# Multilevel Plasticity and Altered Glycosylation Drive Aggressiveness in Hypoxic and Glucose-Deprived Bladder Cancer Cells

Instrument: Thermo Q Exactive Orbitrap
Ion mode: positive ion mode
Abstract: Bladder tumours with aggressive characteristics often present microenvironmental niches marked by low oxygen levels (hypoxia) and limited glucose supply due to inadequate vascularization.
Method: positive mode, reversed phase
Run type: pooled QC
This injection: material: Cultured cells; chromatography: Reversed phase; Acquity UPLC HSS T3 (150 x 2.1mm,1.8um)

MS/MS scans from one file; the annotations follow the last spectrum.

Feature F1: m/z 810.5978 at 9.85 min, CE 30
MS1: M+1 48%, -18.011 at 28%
60.082; 9% [C3H10N+]
71.074; 4%
86.097; 48% [C5H12N+]
125.000; 20% [C2H6O4P+]
184.073; 100% [C5H15NO4P+]
185.077; 3%
Feature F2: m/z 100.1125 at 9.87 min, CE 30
55.055; 65% [C4H7+ loss of C2H7N]
58.030; 19%
60.045; 17%
69.034; 17%
83.086; 100% [C6H11+ loss of NH3]
100.113; 24% [C6H14N+ (precursor)]
Feature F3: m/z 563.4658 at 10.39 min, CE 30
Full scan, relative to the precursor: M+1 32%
57.071; 13% [C4H9+]
71.086; 4%
83.050; 5% [C5H7O+]
95.086; 4%
111.044; 13% [C6H7O2+]
125.060; 7% [C7H9O2+]
135.044; 4%
153.055; 22% [C8H9O3+]
163.039; 5% [C9H7O3+]
163.112; 5% [C11H15O+]
181.050; 9% [C9H9O4+]
181.122; 12% [C11H17O2+]
191.107; 17% [C12H15O2+]
209.117; 100% [C12H17O3+]
210.121; 3%
219.103; 4% [C13H15O3+]
237.112; 31% [C13H17O4+]
293.174; 4%
Feature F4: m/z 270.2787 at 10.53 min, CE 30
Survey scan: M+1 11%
57.071; 79% [C4H9+]
61.969; 4%
71.086; 94% [C5H11+]
158.154; 45% [C9H20NO+]
165.018; 7%
270.279; 100% [C17H36NO+ (precursor)]
Feature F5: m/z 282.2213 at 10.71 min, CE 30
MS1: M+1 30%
61.080; 4%
70.957; 4%
134.097; 46% [C9H12N+]
165.028; 7%
174.951; 4%
282.222; 100% [C20H28N+ (precursor)]
Feature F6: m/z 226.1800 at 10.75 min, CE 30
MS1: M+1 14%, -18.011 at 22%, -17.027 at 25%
67.055; 50% [C5H7+]
69.071; 10% [C5H9+]
79.055; 62% [C6H7+]
81.071; 100% [C6H9+]
83.050; 10% [C5H7O+]
83.086; 27% [C6H11+]
91.055; 11% [C7H7+]
93.070; 54% [C7H9+]
95.086; 89% [C7H11+]
97.065; 9% [C6H9O+]
107.086; 56% [C8H11+]
109.101; 10% [C8H13+]
121.102; 17% [C9H13+]
131.086; 56% [C10H11+ loss of C3H13NO2]
147.117; 12% [C11H15+ loss of C2H9NO2]
165.020; 11%
173.132; 47% [C13H17+ loss of 2 H2O + NH3]
191.143; 12% [C13H19O+ loss of H2O + NH3]
Feature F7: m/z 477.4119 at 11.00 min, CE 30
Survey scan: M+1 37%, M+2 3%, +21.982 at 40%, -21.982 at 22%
55.055; 24% [C4H7+]
57.071; 29% [C4H9+]
67.055; 41% [C5H7+]
69.071; 55% [C5H9+]
71.086; 18% [C5H11+]
79.055; 19% [C6H7+]
81.071; 92% [C6H9+]
83.086; 34% [C6H11+]
93.071; 36% [C7H9+]
95.086; 100% [C7H11+]
97.102; 29% [C7H13+]
105.071; 15% [C8H9+]
107.086; 30% [C8H11+]
109.102; 60% [C8H13+]
121.101; 30% [C9H13+]
123.117; 21% [C9H15+]
135.117; 29% [C10H15+]
477.414; 80% [C31H57OS+ (precursor)]
Feature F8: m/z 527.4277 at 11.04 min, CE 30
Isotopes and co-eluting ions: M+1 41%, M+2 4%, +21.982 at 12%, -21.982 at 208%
55.055; 24% [C4H7+]
57.071; 35% [C4H9+]
67.055; 38% [C5H7+]
69.071; 55% [C5H9+]
71.086; 21% [C5H11+]
81.071; 90% [C6H9+]
83.086; 44% [C6H11+]
93.071; 31% [C7H9+]
95.086; 84% [C7H11+]
97.102; 36% [C7H13+]
105.070; 17% [C8H9+]
107.086; 38% [C8H11+]
109.102; 54% [C8H13+]
121.102; 24% [C9H13+]
123.117; 29% [C9H15+]
135.117; 18% [C10H15+]
149.132; 19% [C11H17+]
527.427; 100% [C35H59OS+ (precursor)]
Feature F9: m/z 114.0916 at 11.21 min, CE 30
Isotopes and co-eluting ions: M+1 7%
58.066; 2% [C3H8N+ loss of C3H4O]
69.071; 8% [C5H9+ loss of CH3NO]
72.081; 2% [C4H10N+ loss of C2H2O]
79.055; 11% [C6H7+ loss of H2O + NH3]
96.081; 7% [C6H10N+ loss of H2O]
97.065; 2% [C6H9O+ loss of NH3]
114.092; 100% [C6H12NO+ (precursor)]
Feature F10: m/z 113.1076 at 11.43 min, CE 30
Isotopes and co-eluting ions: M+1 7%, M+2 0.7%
57.046; 3%
58.066; 100% [C3H8N+ loss of C3H5N]
67.055; 3%
69.071; 23% [C5H9+ loss of CH4N2]
71.086; 3%
72.082; 13% [C4H10N+ loss of C2H3N]
79.055; 32%
85.077; 18% [C4H9N2+ loss of C2H4]
96.081; 25% [C6H10N+ loss of NH3]
97.065; 6%
111.052; 3%
111.073; 3%
113.108; 62% [C6H13N2+ (precursor)]
Feature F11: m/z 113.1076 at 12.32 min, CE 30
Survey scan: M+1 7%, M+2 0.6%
58.066; 100% [C3H8N+ loss of C3H5N]
69.071; 19% [C5H9+ loss of CH4N2]
70.066; 3%
72.082; 14% [C4H10N+ loss of C2H3N]
79.055; 38%
85.077; 14% [C4H9N2+ loss of C2H4]
86.097; 3%
96.081; 30% [C6H10N+ loss of NH3]
97.065; 6%
113.108; 77% [C6H13N2+ (precursor)]
Feature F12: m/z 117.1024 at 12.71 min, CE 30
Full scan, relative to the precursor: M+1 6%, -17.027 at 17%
72.045; 67% [C3H6NO+ loss of C2H7N]
74.097; 100% [C4H12N+ loss of HNCO]
100.076; 59% [C5H10NO+ loss of NH3]
117.103; 17% [C5H13N2O+ (precursor)]
Feature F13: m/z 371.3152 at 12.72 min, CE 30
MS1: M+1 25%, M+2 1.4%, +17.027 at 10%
55.055; 14% [C4H7+]
57.071; 26% [C4H9+]
59.050; 3%
66.904; 3%
71.086; 27% [C5H11+]
73.048; 5%
77.903; 3%
83.050; 26% [C5H7O+]
101.060; 100% [C5H9O2+]
111.044; 82% [C6H7O2+]
117.853; 3%
129.055; 72% [C6H9O3+]
136.930; 3%
147.065; 5% [C6H11O4+]
165.102; 5%
Feature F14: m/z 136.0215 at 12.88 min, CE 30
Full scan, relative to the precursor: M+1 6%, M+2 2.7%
90.887; 1%
109.011; 3% [C6H5S+ loss of HCN]
110.066; 1%
136.022; 100% [C7H6NS+ (precursor)]
Feature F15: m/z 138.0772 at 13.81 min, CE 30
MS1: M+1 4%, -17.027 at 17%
67.030; 21% [C3H3N2+ loss of C2H5N3]
69.045; 17% [C3H5N2+ loss of C2H3N3]
70.041; 46%
94.041; 98% [C4H4N3+ loss of CH4N2]
98.061; 3%
111.007; 4%
121.051; 100% [C5H5N4+ loss of NH3]
138.077; 16% [C5H8N5+ (precursor)]
Feature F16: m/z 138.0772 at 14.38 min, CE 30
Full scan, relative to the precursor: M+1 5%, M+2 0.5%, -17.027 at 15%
67.030; 8% [C3H3N2+ loss of C2H5N3]
69.046; 15% [C3H5N2+ loss of C2H3N3]
70.041; 48%
94.041; 87% [C4H4N3+ loss of CH4N2]
111.007; 7%
111.067; 4% [C4H7N4+ loss of HCN]
121.051; 100% [C5H5N4+ loss of NH3]
138.078; 24% [C5H8N5+ (precursor)]
Feature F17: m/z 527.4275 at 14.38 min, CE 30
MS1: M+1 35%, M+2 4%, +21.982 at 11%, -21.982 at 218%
55.055; 26% [C4H7+]
57.071; 35% [C4H9+]
67.055; 40% [C5H7+]
69.071; 64% [C5H9+]
71.086; 29% [C5H11+]
81.070; 91% [C6H9+]
83.086; 52% [C6H11+]
93.070; 26% [C7H9+]
95.086; 100% [C7H11+]
97.102; 32% [C7H13+]
107.086; 35% [C8H11+]
109.101; 64% [C8H13+]
119.086; 26% [C9H11+]
121.102; 30% [C9H13+]
123.117; 31% [C9H15+]
133.101; 23% [C10H13+]
175.058; 26% [C11H11S+]
527.427; 78% [C35H59OS+ (precursor)]
Feature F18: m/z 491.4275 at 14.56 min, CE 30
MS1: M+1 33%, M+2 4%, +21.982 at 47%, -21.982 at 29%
55.055; 19% [C4H7+]
57.071; 24% [C4H9+]
67.055; 38% [C5H7+]
69.071; 46% [C5H9+]
71.086; 15% [C5H11+]
81.071; 76% [C6H9+]
83.086; 33% [C6H11+]
93.070; 30% [C7H9+]
95.086; 86% [C7H11+]
97.102; 34% [C7H13+]
107.086; 27% [C8H11+]
109.102; 55% [C8H13+]
119.086; 13% [C9H11+]
121.101; 28% [C9H13+]
123.117; 27% [C9H15+]
135.117; 22% [C10H15+]
149.133; 17% [C11H17+]
491.428; 100% [C32H59OS+ (precursor)]
Feature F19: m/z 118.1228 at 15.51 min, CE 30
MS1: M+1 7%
58.066; 2%
72.082; 30% [C4H10N+ loss of C2H6O]
74.097; 9% [C4H12N+ loss of C2H4O]
100.113; 63% [C6H14N+ loss of H2O]
118.123; 100% [C6H16NO+ (precursor)]
Feature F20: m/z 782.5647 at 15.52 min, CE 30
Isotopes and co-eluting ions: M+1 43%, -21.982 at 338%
57.071; 4%
60.082; 12% [C3H10N+]
67.055; 3%
71.074; 4%
81.070; 3%
86.097; 66% [C5H12N+]
90.977; 3%
95.086; 4%
104.108; 3%
125.000; 21%
146.982; 18% [C2H5NaO4P+]
165.037; 3%
165.082; 3%
184.074; 100%
204.251; 2%
432.004; 3%
633.718; 3%
765.458; 3%

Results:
F1 (810.5978): Level 3: PC 38:4 | C46H84NO8P | [M+H]+. Sum composition; the individual chains are not resolved.
F2 (100.1125): The ion is C6H14N+. Likely class: Organonitrogen compounds. (p = 1.00)
F3 (563.4658): The ion is C35H63O5+. (p = 0.98)
F4 (270.2787): C17H36NO+; most likely C17H35NO as [M+H]+. No structure assigned. (p = 0.82)
F5 (282.2213): The ion is C20H28N+. (p = 0.91)
F6 (226.1800): The ion is C13H24NO2+.
F7 (477.4119): Precursor ion composition C31H57OS+; no structure assigned.
F8 (527.4277): C35H59OS+ fits the precursor and fragments; [M+H]+ of C35H58OS. Structure not assigned.
F9 (114.0916): The ion is C6H12NO+.
F10 (113.1076): C6H13N2+; most likely C6H12N2 as [M+H]+. No structure assigned. (p = 0.73)
F11 (113.1076): C6H13N2+; most likely C6H12N2 as [M+H]+. No structure assigned. (p = 0.73)
F12 (117.1024): The ion is C5H13N2O+. Likely class: Organic carbonic acids and derivatives.
F13 (371.3152): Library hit: Di(2-ethylhexyl) adipate; C22H42O4; [M+H]+; CCCCC(CC)COC(=O)CCCCC(=O)OCC(CC)CCCC. A positional isomer or stereoisomer could give the same spectrum. Class: Lipids and lipid-like molecules > Fatty Acyls.
F14 (136.0215): The ion is C7H6NS+. (p = 0.92)
F15 (138.0772): C5H8N5+; most likely C5H7N5 as [M+H]+. No structure assigned. (p = 0.73)
F16 (138.0772): C5H8N5+; most likely C5H7N5 as [M+H]+. No structure assigned. (p = 0.73)
F17 (527.4275): Formula only (level 4): ion C35H59OS+; adduct uncertain.
F18 (491.4275): Precursor ion composition C32H59OS+; no structure assigned.
F19 (118.1228): The ion is C6H16NO+. Likely class: Organonitrogen compounds. Possibly formed in the source.
F20 (782.5647): The ion is C42H82NNaO8P+. Likely class: Glycerophospholipids.
